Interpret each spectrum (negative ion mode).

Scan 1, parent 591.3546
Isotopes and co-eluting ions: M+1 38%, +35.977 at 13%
tall, above 30% of base peak	71.0134 [C3H3O2-]; 75.0083 [C2H3O3-]; 85.0290 [C4H5O2-]; 113.0238 [C5H5O3-]; 591.3535 [C33H51O9- (precursor)]
medium, 10-30%	87.0083 [C3H3O3-]
short, below 10%	72.9927 [C2HO3-]; 83.0134 [C4H3O2-]; 95.0133 [C5H3O2-]; 99.0083 [C4H3O3-]; 116.0111; 117.0188 [C4H5O4-]; 129.0189 [C5H5O4-]; 157.0135 [C6H5O5-]; 175.0244 [C6H7O6-]; 397.3107; 415.3214; 469.3315; 529.3520
What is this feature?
Level 3: related to the [M-H]- ion of Olean-12-en-28-oic acid, 3-(beta-D-glucopyranuronosyloxy)-23-hydroxy-, (3beta,5xi,9xi,18xi)-, CC1(C)CCC2(C(=O)O)CCC3(C)C(=CCC4C5(C)CCC(OC6OC(C(=O)O)C(O)C(O)C6O)C(C)(CO)C5CCC43C)C2C1, with -C3H4O (-56.0262 Da). Ion C33H51O9-, neutral C33H52O9. Treat the relationship as a lead only. RT 6.0 min. Energy setting: 35.

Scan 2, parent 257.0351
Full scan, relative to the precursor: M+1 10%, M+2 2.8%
tall, above 30% of base peak	57.9753 [CNS- (C7H9N3O4 lost)]; 92.0250 [C4H2N3- (C4H7NO4S lost)]; 96.9861 [C3HN2S- (C5H8N2O4 lost)]; 100.0035 [C3H2NO3- (C5H7N3OS lost)]; 108.0199 [C4H2N3O- (C4H7NO3S lost)]; 149.0463 [C6H5N4O- (C2H4O3S lost)]
medium, 10-30%	59.0135 [C2H3O2- (C6H6N4O2S lost)]; 61.9882; 65.0141 [C3HN2- (C5H8N2O4S lost)]; 72.0087 [C2H2NO2- (C6H7N3O2S lost)]; 83.0498 [C5H7O- (C3H2N4O3S lost)]; 99.0018 [C3H3N2S- (C5H6N2O4 lost)]; 111.0018 [C4H3N2S- (C4H6N2O4 lost)]; 116.9282; 119.0344 [C4H7O4- (C4H2N4S lost)]; 123.9969 [C4H2N3S- (C4H7NO4 lost)]; 126.0129 [C4H4N3S- (C4H5NO4 lost)]; 134.0228; 135.0309 [C5H3N4O- (C3H6O3S lost)]; 141.0123 [C5H5N2OS- (C3H4N2O3 lost)]; 148.0385 [C6H4N4O-•]; 221.8421
short, below 10%	79.0298 [C4H3N2- (C4H6N2O4S lost)]; 81.0346 [C5H5O- (C3H4N4O3S lost)]; 83.9910 [C3H2NS- (C5H7N3O4 lost)]; 97.9939; 126.9968 [C4H3N2OS- (C4H6N2O3 lost)]; 147.0305; 182.0262
Which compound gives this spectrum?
The ion is C8H9N4O4S-. Likely class: Carboxylic acids and derivatives. RT 6.6 min. Energy setting: 35.

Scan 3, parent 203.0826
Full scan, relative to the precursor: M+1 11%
tall, above 30% of base peak	74.0243 [C2H4NO2- (C9H7N lost)]; 116.0500 [C8H6N- (C3H5NO2 lost)]
medium, 10-30%	142.0656 [C10H8N- (CH3NO2 lost)]; 203.0817 [C11H11N2O2- (precursor)]
short, below 10%	59.0134; 68.9955; 72.0087 [C2H2NO2- (C9H9N lost)]; 130.0658; 159.0922 [C10H11N2- (CO2 lost)]
What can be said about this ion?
C11H11N2O2-; most likely C11H12N2O2 as [M-H]-. No structure assigned. Likely class: Indoles and derivatives. RT 6.5 min. Energy setting: 35.
Structure candidates for C11H12N2O2 [M-H]-, most likely first: Tryptophan, NC(Cc1c[nH]c2ccccc12)C(=O)O, p=0.30; none of these, p=0.70

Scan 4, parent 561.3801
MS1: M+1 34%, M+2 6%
tall, above 30% of base peak	71.0134 [C3H3O2-]; 75.0083 [C2H3O3-]; 85.0290 [C4H5O2-]; 113.0239 [C5H5O3-]; 561.3787 [C33H53O7- (precursor)]
medium, 10-30%	87.0083 [C3H3O3-]; 279.2321 [C18H31O2-]
short, below 10%	72.9927 [C2HO3-]; 83.0135; 95.0133 [C5H3O2-]; 99.0083 [C4H3O3-]; 112.0164; 115.0033; 117.0190; 129.0187 [C5H5O4-]; 157.0137 [C6H5O5-]; 175.0242; 504.3077
Best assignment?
C33H53O7-; most likely C33H54O7 as [M-H]-. No structure assigned. Likely class: Steroids and steroid derivatives. RT 5.5 min. Energy setting: 35.
Structure candidates for C33H54O7 [M-H]-, most likely first: Cholesterol glucosiduronate, CC(C)CCCC(C)C1CCC2C3CC=C4CC(OC5OC(C(=O)O)C(O)C(O)C5O)CCC4(C)C3CCC12C, p=0.36; none of these, p=0.64

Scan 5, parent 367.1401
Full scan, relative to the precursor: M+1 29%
tall, above 30% of base peak	59.0135 [C2H3O2-]; 75.0084 [C2H3O3-]; 85.0291 [C4H5O2-]; 99.0083 [C4H3O3-]; 103.0395 [C4H7O3-]; 113.0239 [C5H5O3-]; 148.0523 [C9H8O2-•]; 191.1071 [C12H15O2- (C6H8O6 lost)]
medium, 10-30%	57.0343 [C3H5O-]; 71.0135 [C3H3O2-]; 87.0085 [C3H3O3-]; 95.0134 [C5H3O2-]; 112.9851; 117.0189 [C4H5O4-]; 129.0190 [C5H5O4-]; 145.9854 [C4H2O6-•]; 163.1130 [C11H15O-]; 367.1383 [C18H23O8- (precursor)]
short, below 10%	78.9714; 325.0770; 345.9364
What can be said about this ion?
C18H23O8-; most likely C18H24O8 as [M-H]-. No structure assigned. Likely class: Organooxygen compounds. RT 5.7 min. Energy setting: 35.

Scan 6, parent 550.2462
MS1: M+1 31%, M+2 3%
tall, above 30% of base peak	96.9596 [HO4S-]; 550.2449 [C26H41NNaO8S- (precursor)]
short, below 10%	74.0243; 118.9415
What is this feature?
C26H41NNaO8S-; most likely C26H43NO8S as [M+Na-2H]-. No structure assigned. Likely class: Steroids and steroid derivatives. This ion alone may not settle the call. RT 6.4 min. Energy setting: 35.

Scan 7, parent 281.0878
tall, above 30% of base peak	103.0396 [C4H7O3- (C6H10O6 lost)]
medium, 10-30%	57.0342 [C3H5O-]
Annotation?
The ion is C10H17O9-. RT 5.7 min. Energy setting: 35.

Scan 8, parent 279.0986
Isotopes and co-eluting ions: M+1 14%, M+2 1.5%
tall, above 30% of base peak	92.0501 [C6H6N- (C7H9NO5 lost)]; 93.0341 [C6H5O- (C7H10N2O4 lost)]
medium, 10-30%	127.0507 [C5H7N2O2- (C8H8O3 lost)]; 145.0613 [C5H9N2O3- (C8H6O2 lost)]; 159.0921 [C10H11N2- (C3H4O5 lost)]
short, below 10%	74.0244 [C2H4NO2-]; 82.0294; 124.0398; 128.0347 [C5H6NO3- (C8H9NO2 lost)]; 177.1027 [C10H13N2O- (C3H2O4 lost)]; 261.0871; 279.0975 [C13H15N2O5- (precursor)]
Which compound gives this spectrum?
C13H15N2O5-; most likely C13H16N2O5 as [M-H]-. No structure assigned. Likely class: Carboxylic acids and derivatives. RT 5.9 min. Energy setting: 35.
Structure candidates for C13H16N2O5 [M-H]-, most likely first: 5-amino-5-oxo-2-[(2-phenoxyacetyl)amino]pentanoic acid, NC(=O)CCC(NC(=O)COc1ccccc1)C(=O)O (in silico), p=0.22; none of these, p=0.78

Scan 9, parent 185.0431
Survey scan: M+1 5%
tall, above 30% of base peak	57.0342 [C3H5O- (C3H5NaO4 lost)]; 103.0396 [C4H7O3- (C2H3NaO2 lost)]
short, below 10%	41.9982; 59.0135 [C2H3O2- (C4H7NaO3 lost)]
Which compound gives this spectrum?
C6H10NaO5-; most likely C6H12O5 as [M+Na-2H]-. No structure assigned. Likely class: Organooxygen compounds. This ion alone may not settle the call. RT 5.6 min. Energy setting: 35.

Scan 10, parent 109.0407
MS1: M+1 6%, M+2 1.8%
tall, above 30% of base peak	68.0138 [C3H2NO- (C2H3N lost)]; 81.0454 [C4H5N2- (CO lost)]; 109.0402 [C5H5N2O- (precursor)]
medium, 10-30%	40.0188 [C2H2N- (C3H3NO lost)]; 50.0032 [C3N- (C2H5NO lost)]; 80.0375 [C4H4N2-•]; 97.0402
short, below 10%	41.9982; 52.0188 [C3H2N- (C2H3NO lost)]; 79.0298; 107.0245
Annotation?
The ion is C5H5N2O-. Likely class: Azoles. RT 5.6 min. Energy setting: 35.

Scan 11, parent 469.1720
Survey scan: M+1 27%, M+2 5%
tall, above 30% of base peak	71.0135 [C3H3O2-]; 85.0291 [C4H5O2-]; 113.0239 [C5H5O3-]; 165.0550 [C9H9O3-]
medium, 10-30%	59.0134 [C2H3O2-]; 72.9927 [C2HO3-]; 95.0134 [C5H3O2-]; 133.0136 [C4H5O5-]; 175.0241 [C6H7O6-]
short, below 10%	57.0342 [C3H5O-]; 73.0291; 87.0083; 89.0240 [C3H5O3-]; 99.0083; 101.0240; 106.0419; 115.0031 [C4H3O4-]; 127.0758; 129.0187; 131.0344; 157.0136; 166.0586; 293.1387
What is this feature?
C22H29O11-; most likely C22H30O11 as [M-H]-. No structure assigned. RT 5.4 min. Energy setting: 35.

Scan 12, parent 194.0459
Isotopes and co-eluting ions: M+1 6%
tall, above 30% of base peak	74.0243 [C2H4NO2- (C7H4O2 lost)]; 93.0341 [C6H5O- (C3H3NO3 lost)]; 100.0035 [C3H2NO3- (C6H6O lost)]
medium, 10-30%	41.9981 [CNO- (C8H8O3 lost)]; 108.0450 [C6H6NO- (C3H2O3 lost)]
short, below 10%	56.0139 [C2H2NO- (C7H6O3 lost)]; 85.0452; 150.0556 [C8H8NO2- (CO2 lost)]; 158.8461; 177.0947
Annotation?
The ion is C9H8NO4-. Likely class: Carboxylic acids and derivatives. RT 6.4 min. Energy setting: 35.

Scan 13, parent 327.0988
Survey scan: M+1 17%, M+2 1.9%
tall, above 30% of base peak	106.0657 [C7H8N-]
medium, 10-30%	150.0554 [C8H8NO2- (C9H7NO3 lost)]; 239.1181 [C15H15N2O- (C2O4 lost)]
short, below 10%	120.0449 [C7H6NO-]; 132.0448; 194.0448; 212.1073; 221.1075 [C15H13N2- (C2H2O5 lost)]
What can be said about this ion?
C17H15N2O5-; most likely C17H16N2O5 as [M-H]-. No structure assigned. RT 6.3 min. Energy setting: 35.

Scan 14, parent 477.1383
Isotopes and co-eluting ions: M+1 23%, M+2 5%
tall, above 30% of base peak	275.1254 [C14H20NaO4-]; 301.1048 [C15H18NaO5- (C6H8O6 lost)]
short, below 10%	113.0239; 173.0214; 189.1278 [C13H17O-]; 257.1151 [C14H18NaO3-]; 302.1082; 477.1368 [C21H26NaO11- (precursor)]
Best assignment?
C21H26NaO11-; most likely C21H28O11 as [M+Na-2H]-. No structure assigned. This ion alone may not settle the call. RT 6.6 min. Energy setting: 35.

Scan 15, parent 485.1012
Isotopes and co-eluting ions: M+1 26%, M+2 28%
tall, above 30% of base peak	85.0291 [C4H5O2-]; 113.0239 [C5H5O3-]; 309.0679 [C19H14ClO2- (C6H8O6 lost)]
medium, 10-30%	59.0134 [C2H3O2-]; 71.0135 [C3H3O2-]; 75.0084 [C2H3O3-]; 87.0083 [C3H3O3-]; 95.0134 [C5H3O2-]; 99.0083 [C4H3O3-]; 175.0241 [C6H7O6-]
short, below 10%	72.9928; 73.0291; 89.0239; 97.0290 [C5H5O2-]; 103.0032 [C3H3O4-]; 115.0031 [C4H3O4-]; 117.0188 [C4H5O4-]; 129.0188 [C5H5O4-]; 157.0137; 197.0601 [C13H9O2-]; 227.0858; 245.0959; 255.0807; 273.0909 [C19H13O2-]; 291.0574; 310.0714; 485.0997 [C25H22ClO8- (precursor)]
What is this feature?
The ion is C25H22ClO8-. Likely class: Benzene and substituted derivatives. RT 5.6 min. Energy setting: 35.

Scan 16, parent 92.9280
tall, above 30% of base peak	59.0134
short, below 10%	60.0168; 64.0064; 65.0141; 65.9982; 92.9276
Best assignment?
Not annotated. RT 6.6 min. Energy setting: 35.

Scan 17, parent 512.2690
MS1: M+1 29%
tall, above 30% of base peak	74.0243 [C2H4NO2-]; 96.9595 [HO4S-]; 432.3115; 512.2679 [C26H42NO7S- (precursor)]
medium, 10-30%	61.9879
short, below 10%	98.9554; 388.3214; 433.3153
What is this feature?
The ion is C26H42NO7S-. Likely class: Steroids and steroid derivatives. RT 5.8 min. Energy setting: 35.

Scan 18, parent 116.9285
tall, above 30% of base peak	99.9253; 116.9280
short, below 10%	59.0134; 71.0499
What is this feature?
No confident match or formula. RT 5.5 min. Energy setting: 35.

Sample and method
Organism or sample type: Homo sapiens
Instrument: Thermo Orbitrap Fusion Lumos Tribrid
Preparation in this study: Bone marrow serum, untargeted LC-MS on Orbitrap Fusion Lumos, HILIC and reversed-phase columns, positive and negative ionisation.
Run details: method: HILIC negative; treatment: CD19 CAR T cell therapy; material: bone marrow serum; time: day 28 after CAR T infusion; clinical group: leukemia, long-term responder to CD19 CAR T therapy
Project: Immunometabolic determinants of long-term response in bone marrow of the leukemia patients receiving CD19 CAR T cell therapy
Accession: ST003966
